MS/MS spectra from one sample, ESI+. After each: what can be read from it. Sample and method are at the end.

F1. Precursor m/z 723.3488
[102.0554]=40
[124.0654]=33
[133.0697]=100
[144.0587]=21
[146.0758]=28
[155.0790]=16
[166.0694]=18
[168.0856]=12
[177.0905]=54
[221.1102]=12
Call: No confident match or formula. Observed at 402 s.

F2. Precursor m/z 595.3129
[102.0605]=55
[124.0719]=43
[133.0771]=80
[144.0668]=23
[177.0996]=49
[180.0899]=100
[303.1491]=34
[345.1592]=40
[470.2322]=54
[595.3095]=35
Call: No annotation. Observed at 407 s.

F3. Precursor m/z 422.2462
[108.0822]=4 [C7H10N+]
[130.0662]=100 [C9H8N+]
[131.0688]=9
[150.0922]=5 [C9H12NO+]
[168.1027]=35 [C9H14NO2+]
[169.1054]=3
[180.1026]=25 [C10H14NO2+]
[181.1067]=3
[275.1762]=2
[293.1878]=9
Call: Ion C25H32N3O3+, likely [M+H]+ of C25H31N3O3; structure open. (p = 0.90). Observed at 421 s.

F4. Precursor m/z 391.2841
[145.1008]=66 [C11H13+]
[149.1317]=25 [C11H17+]
[199.1474]=28 [C15H19+]
[201.1626]=21 [C15H21+]
[213.1631]=18 [C16H21+]
[215.1781]=25 [C16H23+]
[309.2570]=100 [C23H33+]
[310.2599]=22
[337.2516]=20 [C24H33O+]
[355.2623]=51 [C24H35O2+]
Call: [M+H]+ of 12-Ketolithocholic acid (C24H38O4); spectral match. O=C(O)CCC(C)C1CCC2C3CCC4CC(O)CCC4(C)C3CC(=O)C12C. (Lipids and lipid-like molecules / Steroids and steroid derivatives). Observed at 470 s.

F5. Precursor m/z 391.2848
[145.1007]=80 [C11H13+]
[147.1166]=21 [C11H15+]
[149.1317]=25 [C11H17+]
[199.1477]=33 [C15H19+]
[201.1630]=22 [C15H21+]
[213.1631]=24 [C16H21+]
[215.1786]=27 [C16H23+]
[309.2572]=100 [C23H33+]
[337.2517]=22 [C24H33O+]
[355.2627]=50 [C24H35O2+]
Call: Level 2: 12-Ketolithocholic acid | C24H38O4 | [M+H]+ | C1(=O)CC2C(CCC3CC(O)CCC32C)C2CCC(C(C)CCC(=O)O)C12C. (Lipids and lipid-like molecules / Steroids and steroid derivatives). Observed at 472 s.

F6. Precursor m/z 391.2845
[133.1002]=31 [C10H13+]
[145.1008]=91 [C11H13+]
[147.1170]=100 [C11H15+]
[199.1474]=39 [C15H19+]
[201.1630]=30 [C15H21+]
[213.1640]=56 [C16H21+]
[307.2428]=30
[309.2577]=82 [C23H33+]
[325.2523]=70
[355.2646]=46 [C24H35O2+]
Call: C24H38O4, [M+H]+: 12-Ketolithocholic acid or an isomer (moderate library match). CC(CCC(=O)O)C1CCC2C3CCC4CC(O)CCC4(C)C3CC(=O)C12C. Class: Lipids and lipid-like molecules > Steroids and steroid derivatives. Observed at 479 s.

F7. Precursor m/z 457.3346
[109.1025]=58 [C8H13+]
[119.0875]=83
[145.1014]=93 [C11H13+]
[159.1190]=62
[161.1331]=62 [C12H17+]
[175.1487]=54 [C13H19+]
[177.1644]=54 [C13H21+]
[187.1490]=100 [C14H19+]
[189.1658]=89 [C14H21+]
[201.1630]=58 [C15H21+]
Call: The ion is C29H45O4+. (p = 0.99). Observed at 491 s.

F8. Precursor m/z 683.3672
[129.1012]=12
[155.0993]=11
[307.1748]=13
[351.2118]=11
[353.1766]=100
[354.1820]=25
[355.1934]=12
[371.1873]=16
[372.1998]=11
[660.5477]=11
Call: No annotation. Observed at 519 s.

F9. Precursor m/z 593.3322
[180.1017]=65 [C10H14NO2+]
[181.1041]=10
[271.1438]=3
[299.1385]=57
[300.1410]=14
[301.1541]=100
[302.1573]=21
[303.1626]=3
[305.1842]=2
Call: The ion is C33H45N4O6+. Likely class: Tetrapyrroles and derivatives. (p = 0.99). Observed at 574 s.

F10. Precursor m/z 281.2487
[95.0865]=42 [C7H11+]
[97.0634]=37 [C6H9O+]
[107.0864]=100 [C8H11+]
[109.1017]=40 [C8H13+]
[111.0809]=40 [C7H11O+]
[121.1012]=64 [C9H13+]
[135.1161]=90 [C10H15+]
[139.1118]=37 [C9H15O+]
[149.1334]=68 [C11H17+]
[163.1478]=51 [C12H19+]
Call: Ion formula probably C18H33O2+. (p = 0.76). Observed at 641 s.

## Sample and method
Organism or sample type: Homo sapiens
Mass spectrometer: maXis
Study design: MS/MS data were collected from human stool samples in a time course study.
Method: maXis instrument, MS/MS
Material: stool
Data set: Human Stool Study from Human Stool
